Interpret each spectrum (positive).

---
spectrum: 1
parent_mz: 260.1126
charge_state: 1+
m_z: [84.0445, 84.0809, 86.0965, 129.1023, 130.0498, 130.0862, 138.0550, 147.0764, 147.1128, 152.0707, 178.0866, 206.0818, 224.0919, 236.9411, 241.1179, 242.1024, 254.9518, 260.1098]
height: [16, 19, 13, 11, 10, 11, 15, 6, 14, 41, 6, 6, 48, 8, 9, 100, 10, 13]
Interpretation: C11H18NO6+; most likely C11H17NO6 as [M+H]+. No structure assigned. Elutes at 0.3 min.
Peak formulas, by exact mass: 84.0445 C4H6NO+ (loss of C7H12O5); 84.0809 C5H10N+ (loss of C6H8O6); 86.0965 C5H12N+ (loss of C6H6O6); 130.0498 C5H8NO3+ (loss of C6H10O3); 130.0862 C6H12NO2+ (loss of C5H6O4); 138.0550 C7H8NO2+ (loss of C4H10O4); 152.0707 C8H10NO2+ (loss of C3H8O4); 178.0866 C10H12NO2+ (loss of CH6O4); 206.0818 C11H12NO3+ (loss of 3 H2O); 224.0919 C11H14NO4+ (loss of 2 H2O); 242.1024 C11H16NO5+ (loss of H2O)

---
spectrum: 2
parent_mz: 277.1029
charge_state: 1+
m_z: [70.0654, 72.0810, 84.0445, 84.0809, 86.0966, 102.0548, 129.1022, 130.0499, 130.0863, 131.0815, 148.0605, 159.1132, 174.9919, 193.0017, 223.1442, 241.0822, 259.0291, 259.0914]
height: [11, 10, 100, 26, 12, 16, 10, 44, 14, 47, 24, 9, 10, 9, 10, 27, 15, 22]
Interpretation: C10H17N2O7+; most likely C10H16N2O7 as [M+H]+. No structure assigned. Likely class: Carboxylic acids and derivatives. Elutes at 0.3 min.
Ranked candidates for C10H16N2O7 [M+H]+: 0.24 Glu-glu, NC(CCC(=O)O)C(=O)NC(CCC(=O)O)C(=O)O; 0.08 .gamma.-Glutamyl-L-glutamic Acid, NC(CCC(=O)NC(CCC(=O)O)C(=O)O)C(=O)O; 0.03 NC(CCC(=O)OC(=O)C(N)CCC(=O)O)C(=O)O; 0.65 not listed
Peak formulas, by exact mass: 70.0654 C4H8N+; 72.0810 C4H10N+; 84.0445 C4H6NO+ (loss of C6H11NO6); 84.0809 C5H10N+ (loss of C5H7NO7); 86.0966 C5H12N+ (loss of C5H5NO7); 102.0548 C4H8NO2+ (loss of C6H9NO5); 129.1022 C6H13N2O+ (loss of C4H4O6); 130.0499 C5H8NO3+ (loss of C5H9NO4); 130.0863 C6H12NO2+ (loss of C4H5NO5); 131.0815 C5H11N2O2+ (loss of C5H6O5); 148.0605 C5H10NO4+ (loss of C5H7NO3); 159.1132 C7H15N2O2+ (loss of C3H2O5); 241.0822 C10H13N2O5+ (loss of 2 H2O); 259.0914 C10H15N2O6+ (loss of H2O)

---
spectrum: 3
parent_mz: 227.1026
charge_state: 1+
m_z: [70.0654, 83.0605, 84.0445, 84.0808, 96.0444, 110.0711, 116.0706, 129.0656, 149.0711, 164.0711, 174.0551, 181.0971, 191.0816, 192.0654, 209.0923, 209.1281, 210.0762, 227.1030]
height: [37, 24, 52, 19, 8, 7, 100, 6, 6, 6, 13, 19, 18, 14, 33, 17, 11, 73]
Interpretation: Ion formula C10H15N2O4+; adduct and structure open. Elutes at 0.4 min.
Peak formulas, by exact mass: 70.0654 C4H8N+ (loss of C6H7NO4); 83.0605 C4H7N2+ (loss of C6H8O4); 84.0445 C4H6NO+ (loss of C6H9NO3); 84.0808 C5H10N+ (loss of C5H5NO4); 96.0444 C5H6NO+ (loss of C5H9NO3); 116.0706 C5H10NO2+ (loss of C5H5NO2); 129.0656 C5H9N2O2+ (loss of C5H6O2); 149.0711 C8H9N2O+ (loss of C2H6O3); 164.0711 C9H10NO2+ (loss of CH5NO2); 174.0551 C10H8NO2+ (loss of 2 H2O + NH3); 181.0971 C9H13N2O2+ (loss of CH2O2); 191.0816 C10H11N2O2+ (loss of 2 H2O); 192.0654 C10H10NO3+ (loss of H2O + NH3); 209.0923 C10H13N2O3+ (loss of H2O); 210.0762 C10H12NO4+ (loss of NH3); 227.1030 C10H15N2O4+ (precursor)

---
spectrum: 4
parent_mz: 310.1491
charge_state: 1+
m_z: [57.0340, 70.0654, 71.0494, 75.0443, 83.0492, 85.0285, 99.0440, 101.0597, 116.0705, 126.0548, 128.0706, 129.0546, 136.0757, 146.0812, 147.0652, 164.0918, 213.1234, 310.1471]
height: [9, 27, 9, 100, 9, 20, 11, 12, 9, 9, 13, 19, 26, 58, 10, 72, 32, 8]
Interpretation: Best ion formula, uncertain: C12H24NO8+. Elutes at 0.4 min.
Peak formulas, by exact mass: 57.0340 C3H5O+; 70.0654 C4H8N+; 71.0494 C4H7O+; 75.0443 C3H7O2+; 83.0492 C5H7O+; 85.0285 C4H5O2+; 99.0440 C5H7O2+; 101.0597 C5H9O2+; 116.0705 C5H10NO2+ (loss of C7H14O6); 126.0548 C6H8NO2+ (loss of C6H16O6); 128.0706 C6H10NO2+ (loss of C6H14O6); 129.0546 C6H9O3+ (loss of C6H15NO5); 136.0757 C8H10NO+ (loss of C4H14O7); 146.0812 C6H12NO3+ (loss of C6H12O5); 147.0652 C6H11O4+ (loss of C6H13NO4); 164.0918 C6H14NO4+ (loss of C6H10O4); 310.1471 C12H24NO8+ (precursor)

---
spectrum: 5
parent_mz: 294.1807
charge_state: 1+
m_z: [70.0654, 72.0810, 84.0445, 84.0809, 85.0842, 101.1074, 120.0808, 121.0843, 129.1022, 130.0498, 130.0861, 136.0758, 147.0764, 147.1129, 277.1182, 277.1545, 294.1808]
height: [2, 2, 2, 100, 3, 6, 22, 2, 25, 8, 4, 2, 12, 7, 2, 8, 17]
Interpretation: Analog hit: a known compound | NCCCCC(NC(=O)Cc1ccccc1)C(=O)O | [M+H]+ | delta +29.0265 | +CH3N. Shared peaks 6, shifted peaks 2. That gives C15H23N3O3 ([M+H]+). The formula is firmer than the structure. Elutes at 0.5 min.
Peak formulas, by exact mass: 84.0809 C5H10N+; 101.1074 C5H13N2+ (loss of C10H11NO3); 120.0808 C8H10N+ (loss of C7H14N2O3); 129.1022 C6H13N2O+ (loss of C9H11NO2); 130.0861 C6H12NO2+ (loss of C9H12N2O); 136.0758 C8H10NO+ (loss of C7H14N2O2); 147.1129 C6H15N2O2+ (loss of C9H9NO); 277.1545 C15H21N2O3+ (loss of NH3); 294.1808 C15H24N3O3+ (precursor)

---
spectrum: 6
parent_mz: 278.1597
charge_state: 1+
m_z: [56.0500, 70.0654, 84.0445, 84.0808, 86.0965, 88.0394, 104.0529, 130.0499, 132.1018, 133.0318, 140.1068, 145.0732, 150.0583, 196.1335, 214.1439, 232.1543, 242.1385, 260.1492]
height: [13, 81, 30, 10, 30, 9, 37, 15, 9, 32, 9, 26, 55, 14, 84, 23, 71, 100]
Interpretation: Best ion formula, uncertain: C12H24NO6+. Elutes at 0.5 min.
Peak formulas, by exact mass: 56.0500 C3H6N+; 70.0654 C4H8N+; 84.0445 C4H6NO+ (loss of C8H18O5); 84.0808 C5H10N+ (loss of C7H14O6); 86.0965 C5H12N+ (loss of C7H12O6); 88.0394 C3H6NO2+ (loss of C9H18O4); 130.0499 C5H8NO3+ (loss of C7H16O3); 132.1018 C6H14NO2+ (loss of C6H10O4); 140.1068 C8H14NO+ (loss of C4H10O5); 196.1335 C11H18NO2+ (loss of CH6O4); 214.1439 C11H20NO3+ (loss of CH2O2 + H2O); 232.1543 C11H22NO4+ (loss of CH2O2); 242.1385 C12H20NO4+ (loss of 2 H2O); 260.1492 C12H22NO5+ (loss of H2O)

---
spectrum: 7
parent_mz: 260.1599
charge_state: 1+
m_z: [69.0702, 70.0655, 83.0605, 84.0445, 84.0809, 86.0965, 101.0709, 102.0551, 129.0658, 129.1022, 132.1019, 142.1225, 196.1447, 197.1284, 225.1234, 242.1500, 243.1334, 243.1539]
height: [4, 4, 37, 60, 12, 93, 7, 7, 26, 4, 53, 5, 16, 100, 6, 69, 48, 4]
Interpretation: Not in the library, but it fragments like gamma-Glutamylleucine (CC(C)CC(NC(=O)CCC(N)C(=O)O)C(=O)O) offset by -0.9840 = +HN -O. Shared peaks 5, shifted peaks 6. Likely C11H21N3O4, observed as [M+H]+. The formula is firmer than the structure. Elutes at 0.5 min.
Peak formulas, by exact mass: 83.0605 C4H7N2+ (loss of C7H15NO4); 84.0445 C4H6NO+ (loss of C7H16N2O3); 86.0965 C5H12N+ (loss of C6H10N2O4); 101.0709 C4H9N2O+ (loss of C7H13NO3); 102.0551 C4H8NO2+ (loss of C7H14N2O2); 129.0658 C5H9N2O2+ (loss of C6H13NO2); 132.1019 C6H14NO2+ (loss of C5H8N2O2); 197.1284 C10H17N2O2+ (loss of CH5NO2); 242.1500 C11H20N3O3+ (loss of H2O); 243.1334 C11H19N2O4+ (loss of NH3)

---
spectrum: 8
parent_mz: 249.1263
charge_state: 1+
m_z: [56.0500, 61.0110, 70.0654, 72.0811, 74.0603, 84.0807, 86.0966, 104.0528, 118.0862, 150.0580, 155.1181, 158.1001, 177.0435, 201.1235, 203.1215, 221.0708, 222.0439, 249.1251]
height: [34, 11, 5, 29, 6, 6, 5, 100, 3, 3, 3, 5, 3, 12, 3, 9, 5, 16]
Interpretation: C10H20N2O3S, seen as [M+H]+. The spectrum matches met-val, C(=O)(NC(C(=O)O)C(C)C)C(N)CCSC (MSI level 2). Elutes at 0.6 min.
Peak formulas, by exact mass: 56.0500 C3H6N+ (loss of C7H15NO3S); 61.0110 C2H5S+ (loss of C8H16N2O3); 70.0654 C4H8N+ (loss of C6H13NO3S); 72.0811 C4H10N+ valine immonium; 74.0603 C3H8NO+ (loss of C7H13NO2S); 84.0807 C5H10N+ (loss of C5H11NO3S); 86.0966 C5H12N+ (loss of C5H9NO3S); 104.0528 C4H10NS+ (loss of C6H11NO3); 118.0862 C5H12NO2+ (loss of C5H9NOS); 155.1181 C8H15N2O+ (loss of C2H6O2S); 158.1001 C8H16NS+ (loss of C2H5NO3); 201.1235 C9H17N2O3+ (loss of CH4S); 203.1215 C9H19N2OS+ (loss of CH2O2); 249.1251 C10H21N2O3S+ (precursor)

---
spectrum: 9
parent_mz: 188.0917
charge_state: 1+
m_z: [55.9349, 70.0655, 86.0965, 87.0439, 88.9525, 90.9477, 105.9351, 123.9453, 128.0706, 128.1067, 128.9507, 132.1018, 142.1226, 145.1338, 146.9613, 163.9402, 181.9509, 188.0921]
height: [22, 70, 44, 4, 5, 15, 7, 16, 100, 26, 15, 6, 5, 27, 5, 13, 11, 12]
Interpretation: C8H14NO4+; most likely C8H13NO4 as [M+H]+. No structure assigned. Likely class: Carboxylic acids and derivatives. Elutes at 0.7 min.
Peak formulas, by exact mass: 70.0655 C4H8N+ (loss of C4H6O4); 86.0965 C5H12N+ (loss of C3H2O4); 87.0439 C4H7O2+ (loss of C4H7NO2); 128.0706 C6H10NO2+ (loss of C2H4O2); 132.1018 C6H14NO2+ (loss of C2O2); 188.0921 C8H14NO4+ (precursor)

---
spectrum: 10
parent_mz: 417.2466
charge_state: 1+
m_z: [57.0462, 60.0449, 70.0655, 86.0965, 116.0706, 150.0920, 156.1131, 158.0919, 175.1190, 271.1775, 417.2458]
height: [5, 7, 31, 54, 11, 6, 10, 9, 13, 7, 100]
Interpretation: C17H33N6O6+; most likely C17H32N6O6 as [M+H]+. No structure assigned. Elutes at 0.7 min.
Peak formulas, by exact mass: 60.0449 C2H6NO+; 70.0655 C4H8N+; 86.0965 C5H12N+; 116.0706 C5H10NO2+; 150.0920 C9H12NO+; 156.1131 C7H14N3O+; 158.0919 C6H12N3O2+; 175.1190 C6H15N4O2+; 271.1775 C12H23N4O3+ (loss of C5H10N2O3); 417.2458 C17H33N6O6+ (precursor)

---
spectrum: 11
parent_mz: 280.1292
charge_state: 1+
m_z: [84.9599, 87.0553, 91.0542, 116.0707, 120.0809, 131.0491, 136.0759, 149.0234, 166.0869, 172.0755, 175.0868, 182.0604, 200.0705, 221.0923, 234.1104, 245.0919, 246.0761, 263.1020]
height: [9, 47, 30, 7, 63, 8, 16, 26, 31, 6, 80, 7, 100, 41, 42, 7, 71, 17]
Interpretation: Tentative: asparaginyl-phenylalanine (C13H17N3O4, [M+H]+), NC(=O)CC(N)C(=O)NC(Cc1ccccc1)C(=O)O, or a close isomer. Elutes at 0.7 min.
Peak formulas, by exact mass: 87.0553 C3H7N2O+ (loss of C10H11NO3); 91.0542 C7H7+ (loss of C6H11N3O4); 120.0809 C8H10N+ (loss of C5H8N2O4); 131.0491 C9H7O+ (loss of C4H11N3O3); 149.0234 C8H5O3+ (loss of C5H13N3O); 166.0869 C9H12NO2+ (loss of C4H6N2O2); 172.0755 C11H10NO+ (loss of C2H8N2O3); 175.0868 C10H11N2O+ (loss of C3H7NO3); 182.0604 C12H8NO+ (loss of CH10N2O3); 200.0705 C12H10NO2+ (loss of CH8N2O2); 221.0923 C11H13N2O3+ (loss of C2H5NO); 245.0919 C13H13N2O3+ (loss of H2O + NH3); 263.1020 C13H15N2O4+ (loss of NH3)

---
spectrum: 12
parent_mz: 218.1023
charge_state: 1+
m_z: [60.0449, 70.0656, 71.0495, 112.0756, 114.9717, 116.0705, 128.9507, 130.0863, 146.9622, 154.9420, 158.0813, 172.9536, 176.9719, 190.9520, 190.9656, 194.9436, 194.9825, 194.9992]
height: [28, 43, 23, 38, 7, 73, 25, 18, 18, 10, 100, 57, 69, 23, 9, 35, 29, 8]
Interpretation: C9H16NO5+; most likely C9H15NO5 as [M+H]+. No structure assigned. Likely class: Carboxylic acids and derivatives. Elutes at 0.9 min.
Ranked candidates for C9H15NO5 [M+H]+: 0.27 2-acetamido-5-acetyloxypentanoic acid, CC(=O)NC(CCCOC(C)=O)C(=O)O; 0.73 not listed
Peak formulas, by exact mass: 60.0449 C2H6NO+ (loss of C7H10O4); 70.0656 C4H8N+ (loss of C5H8O5); 71.0495 C4H7O+ (loss of C5H9NO4); 112.0756 C6H10NO+ (loss of C3H6O4); 116.0705 C5H10NO2+ (loss of C4H6O3); 130.0863 C6H12NO2+ (loss of C3H4O3); 158.0813 C7H12NO3+ (loss of C2H4O2)

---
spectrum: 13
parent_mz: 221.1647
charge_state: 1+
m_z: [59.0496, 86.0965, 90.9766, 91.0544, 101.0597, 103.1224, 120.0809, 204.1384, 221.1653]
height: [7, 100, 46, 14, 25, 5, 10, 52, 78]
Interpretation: C13H21N2O+; most likely C13H20N2O as [M+H]+. No structure assigned. Likely class: Benzene and substituted derivatives. Elutes at 1.4 min.
Ranked candidates for C13H20N2O [M+H]+: 0.22 N-(5-aminopentyl)-2-phenylacetamide, NCCCCCNC(=O)Cc1ccccc1 (in silico); 0.78 not listed
Peak formulas, by exact mass: 59.0496 C3H7O+ (loss of C10H14N2); 86.0965 C5H12N+ (loss of C8H9NO); 91.0544 C7H7+ (loss of C6H14N2O); 103.1224 C5H15N2+ (loss of C8H6O); 120.0809 C8H10N+ (loss of C5H11NO); 204.1384 C13H18NO+ (loss of NH3); 221.1653 C13H21N2O+ (precursor)

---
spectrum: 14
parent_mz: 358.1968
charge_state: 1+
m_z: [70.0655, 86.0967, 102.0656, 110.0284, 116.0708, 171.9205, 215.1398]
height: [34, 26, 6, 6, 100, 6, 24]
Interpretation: C16H28N3O6+; most likely C16H27N3O6 as [M+H]+. No structure assigned. Likely class: Carboxylic acids and derivatives. Elutes at 1.6 min.
Ranked candidates for C16H27N3O6 [M+H]+: 0.12 CCC(C)C(NC(=O)C(CO)NC(C)=O)C(=O)N1CCCC1C(=O)O (in silico); 0.88 not listed
Peak formulas, by exact mass: 70.0655 C4H8N+; 86.0967 C5H12N+; 102.0656 C3H8N3O+; 116.0708 C5H10NO2+; 215.1398 C10H19N2O3+ (loss of C6H9NO3)

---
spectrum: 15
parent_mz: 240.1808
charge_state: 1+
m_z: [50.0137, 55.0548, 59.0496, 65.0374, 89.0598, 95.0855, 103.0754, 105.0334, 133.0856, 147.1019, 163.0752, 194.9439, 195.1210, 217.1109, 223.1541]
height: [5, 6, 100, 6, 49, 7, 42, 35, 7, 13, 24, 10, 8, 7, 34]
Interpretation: Best structure, with high confidence: Tetraglyme, COCCOCCOCCOCCOC (C10H22O5, [M+NH4]+). Elutes at 1.7 min.
Ranked candidates for C10H22O5 [M+NH4]+: 0.93 Tetraglyme, COCCOCCOCCOCCOC; 0.07 not listed
Peak formulas, by exact mass: 55.0548 C4H7+ (loss of C6H19NO5); 59.0496 C3H7O+ (loss of C7H19NO4); 89.0598 C4H9O2+ (loss of C6H17NO3); 95.0855 C7H11+ (loss of C3H15NO5); 103.0754 C5H11O2+ (loss of C5H15NO3); 147.1019 C7H15O3+ (loss of C3H11NO2); 223.1541 C10H23O5+ (loss of NH3)

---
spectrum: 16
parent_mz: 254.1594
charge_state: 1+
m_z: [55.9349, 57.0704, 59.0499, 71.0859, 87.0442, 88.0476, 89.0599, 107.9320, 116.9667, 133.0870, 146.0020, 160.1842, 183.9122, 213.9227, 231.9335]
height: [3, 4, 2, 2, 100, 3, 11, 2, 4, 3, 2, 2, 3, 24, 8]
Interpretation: C10H24NO6+; most likely C10H20O6 as [M+NH4]+. No structure assigned. Elutes at 1.8 min.
Ranked candidates for C10H20O6 [M+NH4]+: 0.15 O=CCOCCOCCOCCOCCO; 0.03 2-[2-[2-(2-hydroxyethoxy)ethoxy]ethoxy]ethyl acetate, CC(=O)OCCOCCOCCOCCO (in silico); 0.82 not listed
Peak formulas, by exact mass: 87.0442 C4H7O2+ (loss of C6H17NO4); 89.0599 C4H9O2+ (loss of C6H15NO4)

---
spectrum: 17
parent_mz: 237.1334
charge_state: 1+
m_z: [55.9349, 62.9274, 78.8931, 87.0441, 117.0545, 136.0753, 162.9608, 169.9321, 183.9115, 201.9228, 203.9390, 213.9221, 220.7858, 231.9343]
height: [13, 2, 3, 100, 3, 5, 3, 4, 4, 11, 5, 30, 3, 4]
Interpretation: C10H21O6+; most likely C10H20O6 as [M+H]+. No structure assigned. Elutes at 1.8 min.
Ranked candidates for C10H20O6 [M+H]+: 0.20 2-[2-[2-(2-hydroxyethoxy)ethoxy]ethoxy]ethyl acetate, CC(=O)OCCOCCOCCOCCO (in silico); 0.80 not listed
Peak formulas, by exact mass: 87.0441 C4H7O2+ (loss of C6H14O4)

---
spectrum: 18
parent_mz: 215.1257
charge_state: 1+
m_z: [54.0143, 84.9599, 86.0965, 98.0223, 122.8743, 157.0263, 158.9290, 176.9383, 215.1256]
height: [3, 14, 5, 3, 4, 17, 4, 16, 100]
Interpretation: No annotation. Elutes at 1.8 min.

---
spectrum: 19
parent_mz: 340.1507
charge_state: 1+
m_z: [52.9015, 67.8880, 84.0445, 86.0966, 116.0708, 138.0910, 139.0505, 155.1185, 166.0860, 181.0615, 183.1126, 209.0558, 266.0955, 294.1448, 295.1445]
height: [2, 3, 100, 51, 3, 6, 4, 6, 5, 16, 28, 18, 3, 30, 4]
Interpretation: Best ion formula, uncertain: C15H22N3O6+. Elutes at 1.9 min.
Peak formulas, by exact mass: 84.0445 C4H6NO+; 86.0966 C5H12N+; 138.0910 C8H12NO+; 155.1185 C8H15N2O+ (loss of C7H7NO5); 166.0860 C9H12NO2+ (loss of C6H10N2O4); 181.0615 C8H9N2O3+ (loss of C7H13NO3); 183.1126 C9H15N2O2+ (loss of C6H7NO4); 209.0558 C9H9N2O4+ (loss of C6H13NO2); 294.1448 C14H20N3O4+ (loss of CH2O2)

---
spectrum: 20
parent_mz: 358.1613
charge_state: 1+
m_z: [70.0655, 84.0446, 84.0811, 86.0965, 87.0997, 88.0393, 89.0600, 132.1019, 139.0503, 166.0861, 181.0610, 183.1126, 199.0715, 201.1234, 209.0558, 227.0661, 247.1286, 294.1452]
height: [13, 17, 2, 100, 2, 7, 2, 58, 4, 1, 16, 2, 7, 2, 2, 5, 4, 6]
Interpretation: C15H24N3O7+; most likely C15H23N3O7 as [M+H]+. No structure assigned. Elutes at 2.1 min.
Ranked candidates for C15H23N3O7 [M+H]+: 0.14 CCC(C)C(NC(=O)C(CC(=O)O)NC(=O)C1CCC(=O)N1)C(=O)O (in silico); 0.86 not listed
Peak formulas, by exact mass: 70.0655 C4H8N+; 84.0446 C4H6NO+; 86.0965 C5H12N+; 88.0393 C3H6NO2+; 132.1019 C6H14NO2+; 181.0610 C8H9N2O3+ (loss of C7H15NO4); 199.0715 C8H11N2O4+ (loss of C7H13NO3); 227.0661 C9H11N2O5+ (loss of C6H13NO2); 294.1452 C14H20N3O4+ (loss of CH2O2 + H2O)

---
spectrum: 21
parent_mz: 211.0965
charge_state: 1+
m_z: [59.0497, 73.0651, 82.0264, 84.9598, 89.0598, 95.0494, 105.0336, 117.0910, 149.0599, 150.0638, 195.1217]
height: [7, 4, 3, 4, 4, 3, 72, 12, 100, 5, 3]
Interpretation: C11H15O4+; most likely C11H14O4 as [M+H]+. No structure assigned. Elutes at 2.2 min.
Ranked candidates for C11H14O4 [M+H]+: 0.58 2-(2-Hydroxyethoxy)ethyl benzoate, O=C(OCCOCCO)c1ccccc1; 0.42 not listed
Peak formulas, by exact mass: 59.0497 C3H7O+ (loss of C8H8O3); 73.0651 C4H9O+ (loss of C7H6O3); 89.0598 C4H9O2+ (loss of C7H6O2); 105.0336 C7H5O+ (loss of C4H10O3); 149.0599 C9H9O2+ (loss of C2H6O2)

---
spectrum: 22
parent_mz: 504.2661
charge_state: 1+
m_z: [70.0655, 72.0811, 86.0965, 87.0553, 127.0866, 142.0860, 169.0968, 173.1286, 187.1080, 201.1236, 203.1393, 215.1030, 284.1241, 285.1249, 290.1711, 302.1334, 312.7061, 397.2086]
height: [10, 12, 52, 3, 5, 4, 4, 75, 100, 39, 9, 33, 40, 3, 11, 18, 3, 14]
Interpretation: C21H38N5O9+; most likely C21H37N5O9 as [M+H]+. No structure assigned. Likely class: Carboxylic acids and derivatives. Elutes at 2.3 min.
Peak formulas, by exact mass: 70.0655 C4H8N+; 72.0811 C4H10N+; 86.0965 C5H12N+; 127.0866 C6H11N2O+; 142.0860 C7H12NO2+; 173.1286 C8H17N2O2+; 187.1080 C8H15N2O3+; 201.1236 C9H17N2O3+; 203.1393 C9H19N2O3+; 215.1030 C9H15N2O4+; 284.1241 C12H18N3O5+; 290.1711 C12H24N3O5+; 302.1334 C12H20N3O6+; 397.2086 C18H29N4O6+ (loss of C3H9NO3)

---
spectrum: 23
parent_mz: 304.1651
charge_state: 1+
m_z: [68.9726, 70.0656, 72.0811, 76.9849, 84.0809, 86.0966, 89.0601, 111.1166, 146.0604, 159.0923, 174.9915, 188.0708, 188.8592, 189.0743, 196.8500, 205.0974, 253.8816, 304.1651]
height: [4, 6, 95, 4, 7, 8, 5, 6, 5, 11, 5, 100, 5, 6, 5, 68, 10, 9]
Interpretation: Level 3: C16H21N3O3 | [M+H]+ | Val-trp or isomer | CC(C)C(N)C(=O)NC(Cc1c[nH]c2ccccc12)C(=O)O. Elutes at 2.3 min.
Peak formulas, by exact mass: 70.0656 C4H8N+; 72.0811 C4H10N+; 84.0809 C5H10N+; 86.0966 C5H12N+; 146.0604 C9H8NO+ (loss of C7H14N2O2); 159.0923 C10H11N2+ (loss of C6H11NO3); 188.0708 C11H10NO2+ (loss of C5H12N2O); 205.0974 C11H13N2O2+ (loss of C5H9NO); 304.1651 C16H22N3O3+ (precursor)

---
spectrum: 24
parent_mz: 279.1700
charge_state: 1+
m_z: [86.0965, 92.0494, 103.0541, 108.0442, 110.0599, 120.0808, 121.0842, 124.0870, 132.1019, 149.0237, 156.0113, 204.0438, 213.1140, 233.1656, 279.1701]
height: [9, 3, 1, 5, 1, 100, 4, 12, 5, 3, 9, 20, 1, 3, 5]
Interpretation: C15H23N2O3+; most likely C15H22N2O3 as [M+H]+. No structure assigned. Likely class: Carboxylic acids and derivatives. Elutes at 2.4 min.
Ranked candidates for C15H22N2O3 [M+H]+: 0.06 H-Phe-Leu-OH, CC(C)CC(NC(=O)C(N)Cc1ccccc1)C(=O)O; 0.04 Phenylalanylisoleucine, CCC(C)C(NC(=O)C(N)Cc1ccccc1)C(=O)O; 0.90 not listed
Peak formulas, by exact mass: 86.0965 C5H12N+ (loss of C10H11NO3); 108.0442 C6H6NO+ (loss of C9H17NO2); 120.0808 C8H10N+ (loss of C7H13NO3); 132.1019 C6H14NO2+ (loss of C9H9NO); 279.1701 C15H23N2O3+ (precursor)

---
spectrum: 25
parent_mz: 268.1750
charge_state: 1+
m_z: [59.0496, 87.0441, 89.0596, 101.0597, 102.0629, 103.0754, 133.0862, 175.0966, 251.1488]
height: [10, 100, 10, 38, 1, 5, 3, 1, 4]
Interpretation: Best ion formula, uncertain: C11H26NO6+. Elutes at 2.5 min.
Peak formulas, by exact mass: 59.0496 C3H7O+; 87.0441 C4H7O2+ (loss of C7H19NO4); 89.0596 C4H9O2+ (loss of C7H17NO4); 101.0597 C5H9O2+ (loss of C6H17NO4); 103.0754 C5H11O2+ (loss of C6H15NO4)

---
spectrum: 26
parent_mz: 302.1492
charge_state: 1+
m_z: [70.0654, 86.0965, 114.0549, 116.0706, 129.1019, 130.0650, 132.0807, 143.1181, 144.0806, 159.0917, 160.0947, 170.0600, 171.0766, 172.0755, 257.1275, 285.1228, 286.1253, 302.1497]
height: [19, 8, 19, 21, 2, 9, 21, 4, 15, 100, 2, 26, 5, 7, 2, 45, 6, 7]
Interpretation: [M+H]+ of C16H19N3O3. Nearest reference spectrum trp-pro, c1(CC(N)C(=O)N2CCCC2C(=O)O)c[nH]c2ccccc12; the fit is partial, so an isomer is as likely. Elutes at 2.5 min.
Peak formulas, by exact mass: 132.0807 C9H10N+ (loss of C7H10N2O3); 144.0806 C10H10N+ (loss of C6H10N2O3); 159.0917 C10H11N2+ (loss of C6H9NO3); 170.0600 C11H8NO+ (loss of C5H12N2O2); 257.1275 C15H17N2O2+ (loss of CH3NO); 285.1228 C16H17N2O3+ (loss of NH3); 302.1497 C16H20N3O3+ (precursor)

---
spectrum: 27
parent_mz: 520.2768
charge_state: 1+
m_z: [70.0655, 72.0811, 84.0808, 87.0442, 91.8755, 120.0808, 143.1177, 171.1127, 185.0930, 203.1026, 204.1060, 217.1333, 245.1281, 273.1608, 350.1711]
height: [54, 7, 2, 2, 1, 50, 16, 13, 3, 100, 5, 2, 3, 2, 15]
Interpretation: C25H38N5O7+; most likely C25H37N5O7 as [M+H]+. No structure assigned. Elutes at 2.6 min.
Ranked candidates for C25H37N5O7 [M+H]+: 0.14 CC(N)C(=O)NC(C(=O)NC(Cc1ccccc1)C(=O)N1CCCC1C(=O)NC(CO)C(=O)O)C(C)C (in silico); 0.86 not listed
Peak formulas, by exact mass: 70.0655 C4H8N+; 72.0811 C4H10N+; 120.0808 C8H10N+; 143.1177 C7H15N2O+; 171.1127 C8H15N2O2+; 203.1026 C8H15N2O4+; 350.1711 C17H24N3O5+ (loss of C8H14N2O2)

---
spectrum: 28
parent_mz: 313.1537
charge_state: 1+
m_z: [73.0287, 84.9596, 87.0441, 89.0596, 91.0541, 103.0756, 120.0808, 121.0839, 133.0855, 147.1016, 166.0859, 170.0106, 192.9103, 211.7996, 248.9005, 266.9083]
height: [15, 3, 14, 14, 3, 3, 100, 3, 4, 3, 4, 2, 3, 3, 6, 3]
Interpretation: [M+H]+ of C18H20N2O3. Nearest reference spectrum Phe-Phe, C(=O)(O)C(Cc1ccccc1)NC(=O)C(N)Cc1ccccc1; the fit is partial, so an isomer is as likely. Compound class: Carboxylic acids and derivatives. Elutes at 2.9 min.
Peak formulas, by exact mass: 120.0808 C8H10N+ (loss of C10H11NO3); 166.0859 C9H12NO2+ (loss of C9H9NO)

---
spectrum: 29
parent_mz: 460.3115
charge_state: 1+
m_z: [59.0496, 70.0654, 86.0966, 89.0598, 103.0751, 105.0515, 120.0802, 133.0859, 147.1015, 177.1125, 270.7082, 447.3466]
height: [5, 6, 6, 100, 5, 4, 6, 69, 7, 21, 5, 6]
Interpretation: C20H46NO10+; most likely C20H42O10 as [M+NH4]+. No structure assigned. Likely class: Organooxygen compounds. Elutes at 3.1 min.
Ranked candidates for C20H42O10 [M+NH4]+: 0.09 CC(O)COC(C)COCCOCCOCCOCCOCCOCCOCCO (in silico); 0.06 CC(CO)OCC(C)OCCOCCOCCOCCOCCOCCOCCO (in silico); 0.85 not listed
Peak formulas, by exact mass: 59.0496 C3H7O+; 89.0598 C4H9O2+; 103.0751 C5H11O2+; 133.0859 C6H13O3+; 147.1015 C7H15O3+; 177.1125 C8H17O4+

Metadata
Organism: Homo sapiens
Instrument: Q Exactive
Time: waking
Material: saliva
Extract: 80% methanol
Data set: SEED - Saliva Dataset
Tags: saliva, human, SEED
